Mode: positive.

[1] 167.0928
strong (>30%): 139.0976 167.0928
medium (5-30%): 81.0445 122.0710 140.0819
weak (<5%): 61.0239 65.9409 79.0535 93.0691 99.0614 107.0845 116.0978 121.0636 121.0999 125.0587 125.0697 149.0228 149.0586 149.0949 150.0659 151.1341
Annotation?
The ion is C7H11N4O+. Class: Diazines. It comes off at 51 s.
Peak formulas, by exact mass: 81.0445 C4H5N2+ (loss of C3H6N2O) | 122.0710 C6H8N3+ (loss of CH3NO) | 139.0976 C6H11N4+ (loss of CO) | 140.0819 C6H10N3O+ (loss of HCN) | 150.0659 C7H8N3O+ (loss of NH3) | 167.0928 C7H11N4O+ (precursor)

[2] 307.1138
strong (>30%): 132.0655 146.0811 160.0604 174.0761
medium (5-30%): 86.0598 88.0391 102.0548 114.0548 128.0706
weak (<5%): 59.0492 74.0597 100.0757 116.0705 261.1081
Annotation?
C11H19N2O8+; most likely C11H18N2O8 as [M+H]+. No structure assigned. Class: Carboxylic acids and derivatives. It comes off at 64 s.
Ranked candidates for C11H18N2O8 [M+H]+: CC(C(=O)O)N(CCN(CC(=O)O)CC(=O)O)CC(=O)O: 0.14 | COC(=O)CN(CCN(CC(=O)O)CC(=O)O)CC(=O)O (in silico): 0.04 | CC(CN(CC(=O)O)CC(=O)O)N(CC(=O)O)CC(=O)O: 0.03 | not listed: 0.79
Peak formulas, by exact mass: 86.0598 C4H8NO+ | 88.0391 C3H6NO2+ | 102.0548 C4H8NO2+ | 114.0548 C5H8NO2+ | 128.0706 C6H10NO2+ | 132.0655 C5H10NO3+ | 146.0811 C6H12NO3+ | 160.0604 C6H10NO4+ | 174.0761 C7H12NO4+

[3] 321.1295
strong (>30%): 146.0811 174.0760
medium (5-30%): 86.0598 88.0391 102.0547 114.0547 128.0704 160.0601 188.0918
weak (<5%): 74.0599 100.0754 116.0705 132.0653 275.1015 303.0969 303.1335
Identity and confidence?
C12H21N2O8+; most likely C12H20N2O8 as [M+H]+. No structure assigned. Class: Carboxylic acids and derivatives. It comes off at 75 s.
Ranked candidates for C12H20N2O8 [M+H]+: COC(=O)CN(CCN(CC(=O)O)CC(=O)OC)CC(=O)O: 0.15 | CC(C(=O)O)N(CCN(CC(=O)O)C(C)C(=O)O)CC(=O)O: 0.07 | O=C(O)CCN(CCN(CCC(=O)O)CC(=O)O)CC(=O)O: 0.04 | not listed: 0.74
Peak formulas, by exact mass: 86.0598 C4H8NO+ | 88.0391 C3H6NO2+ | 102.0547 C4H8NO2+ | 114.0547 C5H8NO2+ | 128.0704 C6H10NO2+ | 146.0811 C6H12NO3+ | 160.0601 C6H10NO4+ | 174.0760 C7H12NO4+ | 188.0918 C8H14NO4+

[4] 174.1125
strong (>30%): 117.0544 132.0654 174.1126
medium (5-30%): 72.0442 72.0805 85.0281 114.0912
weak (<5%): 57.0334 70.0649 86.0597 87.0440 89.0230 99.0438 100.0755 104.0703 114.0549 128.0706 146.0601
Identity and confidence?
C8H16NO3+; most likely C8H15NO3 as [M+H]+. No structure assigned. It comes off at 78 s.
Ranked candidates for C8H15NO3 [M+H]+: methyl 2-propan-2-yl-1,2-oxazolidine-5-carboxylate, COC(=O)C1CCN(C(C)C)O1: 0.17 | not listed: 0.83
Peak formulas, by exact mass: 72.0442 C3H6NO+ | 72.0805 C4H10N+ | 85.0281 C4H5O2+ (loss of C4H11NO) | 87.0440 C4H7O2+ (loss of C4H9NO) | 89.0230 C3H5O3+ (loss of C5H11N) | 114.0912 C6H12NO+ (loss of C2H4O2) | 117.0544 C5H9O3+ (loss of C3H7N) | 132.0654 C5H10NO3+ (loss of C3H6) | 174.1126 C8H16NO3+ (precursor)

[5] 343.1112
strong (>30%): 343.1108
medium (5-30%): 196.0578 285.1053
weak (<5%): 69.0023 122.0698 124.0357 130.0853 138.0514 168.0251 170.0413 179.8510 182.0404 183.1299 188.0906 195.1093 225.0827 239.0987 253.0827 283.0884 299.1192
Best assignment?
C12H20N2NaO8+; most likely C12H20N2O8 as [M+Na]+. No structure assigned. Class: Carboxylic acids and derivatives. It comes off at 87 s.
Peak formulas, by exact mass: 124.0357 C4H7NNaO2+ | 130.0853 C6H12NO2+ | 138.0514 C5H9NNaO2+ | 170.0413 C5H9NNaO4+ | 188.0906 C8H14NO4+ | 195.1093 C8H16N2NaO2+ | 196.0578 C7H11NNaO4+ | 283.0884 C10H16N2NaO6+ (loss of C2H4O2) | 285.1053 C10H18N2NaO6+ (loss of C2H2O2) | 343.1108 C12H20N2NaO8+ (precursor)

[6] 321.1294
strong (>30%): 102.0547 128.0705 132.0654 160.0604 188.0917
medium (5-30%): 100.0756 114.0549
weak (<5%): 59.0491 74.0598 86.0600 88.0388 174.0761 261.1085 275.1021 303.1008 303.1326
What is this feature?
C12H21N2O8+; most likely C12H20N2O8 as [M+H]+. No structure assigned. Class: Carboxylic acids and derivatives. It comes off at 114 s.
Peak formulas, by exact mass: 100.0756 C5H10NO+ | 102.0547 C4H8NO2+ | 114.0549 C5H8NO2+ | 128.0705 C6H10NO2+ | 132.0654 C5H10NO3+ | 160.0604 C6H10NO4+ | 188.0917 C8H14NO4+

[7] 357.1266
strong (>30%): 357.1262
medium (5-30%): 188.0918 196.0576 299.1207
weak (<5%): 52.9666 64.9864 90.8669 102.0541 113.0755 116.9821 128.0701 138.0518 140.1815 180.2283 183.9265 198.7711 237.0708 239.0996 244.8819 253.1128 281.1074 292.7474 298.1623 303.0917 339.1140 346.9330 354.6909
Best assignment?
C13H22N2NaO8+; most likely C13H22N2O8 as [M+Na]+. No structure assigned. Class: Carboxylic acids and derivatives. It comes off at 130 s.
Ranked candidates for C13H22N2O8 [M+Na]+: COC(=O)CN(CCN(CC(=O)OC)CC(=O)OC)CC(=O)O: 0.19 | COC(=O)CN(CCCN(CC(=O)O)CC(=O)OC)CC(=O)O (in silico): 0.03 | not listed: 0.78
Peak formulas, by exact mass: 64.9864 HO4+ | 102.0541 C4H8NO2+ | 116.9821 C3HO5+ | 128.0701 C6H10NO2+ | 138.0518 C5H9NNaO2+ | 188.0918 C8H14NO4+ | 196.0576 C7H11NNaO4+ | 237.0708 C7H13N2O7+ | 239.0996 C9H16N2NaO4+ | 299.1207 C11H20N2NaO6+ (loss of C2H2O2) | 357.1262 C13H22N2NaO8+ (precursor)

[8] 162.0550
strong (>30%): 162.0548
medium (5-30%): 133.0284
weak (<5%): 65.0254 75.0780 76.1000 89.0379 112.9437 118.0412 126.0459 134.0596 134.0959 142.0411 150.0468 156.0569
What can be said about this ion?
The ion is C9H8NO2+. It comes off at 138 s.
Ranked candidates: 2-(methylcarbamoyl)benzoic acid, CNC(=O)c1ccccc1C(=O)O as [M+H-H2O]+: 0.07 | N-Methylphthalimide, CN1C(=O)c2ccccc2C1=O as [M+H]+: 0.05 | Hippuric acid, O=C(O)CNC(=O)c1ccccc1 as [M+H-H2O]+: 0.04 | not listed: 0.84
Peak formulas, by exact mass: 89.0379 C7H5+ (loss of C2H3NO2) | 118.0412 C8H6O+• | 133.0284 C8H5O2+ (loss of CH3N) | 134.0596 C8H8NO+ (loss of CO) | 162.0548 C9H8NO2+ (precursor)

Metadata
Source given for the study: environmental samples
Acquired on: Q Exactive
Preparation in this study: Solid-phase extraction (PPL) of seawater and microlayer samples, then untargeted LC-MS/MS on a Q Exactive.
Sample metadata: extract: solid-phase extraction (PPL); material: sea surface microlayer; setting: seaspray mesocosm
Data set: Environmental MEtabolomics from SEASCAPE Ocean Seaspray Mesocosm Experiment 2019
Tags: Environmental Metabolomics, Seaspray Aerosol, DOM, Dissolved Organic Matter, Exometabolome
